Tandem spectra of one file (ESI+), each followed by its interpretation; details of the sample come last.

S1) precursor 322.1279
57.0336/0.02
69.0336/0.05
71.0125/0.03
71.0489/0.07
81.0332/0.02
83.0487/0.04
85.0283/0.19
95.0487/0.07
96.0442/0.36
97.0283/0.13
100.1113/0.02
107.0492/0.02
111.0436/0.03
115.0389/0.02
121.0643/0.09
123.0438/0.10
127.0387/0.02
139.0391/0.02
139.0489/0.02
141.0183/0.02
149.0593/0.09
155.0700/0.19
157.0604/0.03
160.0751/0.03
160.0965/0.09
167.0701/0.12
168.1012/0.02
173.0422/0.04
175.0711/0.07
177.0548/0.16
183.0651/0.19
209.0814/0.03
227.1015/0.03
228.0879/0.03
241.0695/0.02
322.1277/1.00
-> Composition C16H20NO6+; not identified further. Eluted at 1.4 min.

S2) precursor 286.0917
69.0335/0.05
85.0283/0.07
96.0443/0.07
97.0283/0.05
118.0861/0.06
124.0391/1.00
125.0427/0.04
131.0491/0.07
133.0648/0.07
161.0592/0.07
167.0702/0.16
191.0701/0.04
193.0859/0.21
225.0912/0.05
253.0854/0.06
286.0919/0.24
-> Fragments: 193.0859 C11H13O3+, 167.0702 C9H11O3+, 133.0648 C9H9O+, 124.0391 C6H6NO2+. Composition C12H16NO7+; not identified further. Eluted at 1.3 min.

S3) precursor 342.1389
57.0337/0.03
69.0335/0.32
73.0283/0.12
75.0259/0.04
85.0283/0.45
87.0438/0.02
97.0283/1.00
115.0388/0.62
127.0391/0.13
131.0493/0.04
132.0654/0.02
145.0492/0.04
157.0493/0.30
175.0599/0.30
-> Assigned ions: 115.0388 C5H7O3+, 97.0283 C5H5O2+. Ion C12H24NO10+, likely [M+NH4]+ of C12H20O10; structure open. Eluted at 1.6 min.

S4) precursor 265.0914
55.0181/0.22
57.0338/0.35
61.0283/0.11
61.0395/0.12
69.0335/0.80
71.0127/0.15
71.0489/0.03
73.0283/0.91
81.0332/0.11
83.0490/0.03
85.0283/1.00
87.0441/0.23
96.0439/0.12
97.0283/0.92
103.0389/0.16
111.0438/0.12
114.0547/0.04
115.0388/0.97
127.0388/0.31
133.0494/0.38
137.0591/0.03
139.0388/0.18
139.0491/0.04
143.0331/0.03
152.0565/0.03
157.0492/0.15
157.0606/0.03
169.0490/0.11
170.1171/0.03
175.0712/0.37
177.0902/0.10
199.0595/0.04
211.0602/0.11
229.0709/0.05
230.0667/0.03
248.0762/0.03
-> Assigned ions: 133.0494 C5H9O4+, 115.0388 C5H7O3+, 97.0283 C5H5O2+, 85.0283 C4H5O2+, 73.0283 C3H5O2+, 69.0335 C4H5O+. Composition C10H17O8+; not identified further. Eluted at 1.5 min.

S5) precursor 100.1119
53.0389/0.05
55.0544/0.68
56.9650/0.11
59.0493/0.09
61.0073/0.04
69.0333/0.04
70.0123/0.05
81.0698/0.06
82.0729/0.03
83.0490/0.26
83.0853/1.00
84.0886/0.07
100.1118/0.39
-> Main product ions: 83.0853 C6H11+, 55.0544 C4H7+, 53.0389 C4H5+. Composition C6H14N+; not identified further. Class: Organonitrogen compounds. Eluted at 1.4 min.

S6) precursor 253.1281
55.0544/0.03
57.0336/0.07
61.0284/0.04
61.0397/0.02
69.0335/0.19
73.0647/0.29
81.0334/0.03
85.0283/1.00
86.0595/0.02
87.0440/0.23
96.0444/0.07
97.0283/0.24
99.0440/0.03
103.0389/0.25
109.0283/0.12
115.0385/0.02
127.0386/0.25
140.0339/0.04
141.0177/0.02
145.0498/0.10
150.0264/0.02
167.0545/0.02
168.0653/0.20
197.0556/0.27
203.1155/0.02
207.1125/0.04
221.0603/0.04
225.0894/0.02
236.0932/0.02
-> Ion C10H21O7+, likely [M+H]+ of C10H20O7; structure open. Eluted at 1.6 min.

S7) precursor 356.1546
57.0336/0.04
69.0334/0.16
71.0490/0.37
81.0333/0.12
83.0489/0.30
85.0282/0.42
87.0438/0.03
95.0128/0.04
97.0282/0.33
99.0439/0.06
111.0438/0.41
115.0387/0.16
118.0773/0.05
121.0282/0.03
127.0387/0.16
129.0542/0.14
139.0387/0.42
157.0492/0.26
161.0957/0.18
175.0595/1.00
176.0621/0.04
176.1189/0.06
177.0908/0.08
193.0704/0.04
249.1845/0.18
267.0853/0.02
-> Ion C13H26NO10+, likely [M+NH4]+ of C13H22O10; structure open. Eluted at 1.5 min.

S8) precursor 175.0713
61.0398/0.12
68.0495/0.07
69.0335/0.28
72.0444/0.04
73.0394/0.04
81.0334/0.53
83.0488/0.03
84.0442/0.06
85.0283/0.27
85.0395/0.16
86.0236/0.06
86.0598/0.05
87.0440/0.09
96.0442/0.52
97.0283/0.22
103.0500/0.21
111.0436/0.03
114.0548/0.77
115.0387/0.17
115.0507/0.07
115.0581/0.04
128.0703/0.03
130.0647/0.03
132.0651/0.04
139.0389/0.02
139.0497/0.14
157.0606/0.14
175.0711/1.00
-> Composition C6H11N2O4+; not identified further. Eluted at 1.5 min.

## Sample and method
The study covers: Bacteria, Fungi
MS platform: Q Exactive Plus
This injection: method: reverse phase LC-MS/MS, Q Exactive Plus; material: wood shavings extract
Title: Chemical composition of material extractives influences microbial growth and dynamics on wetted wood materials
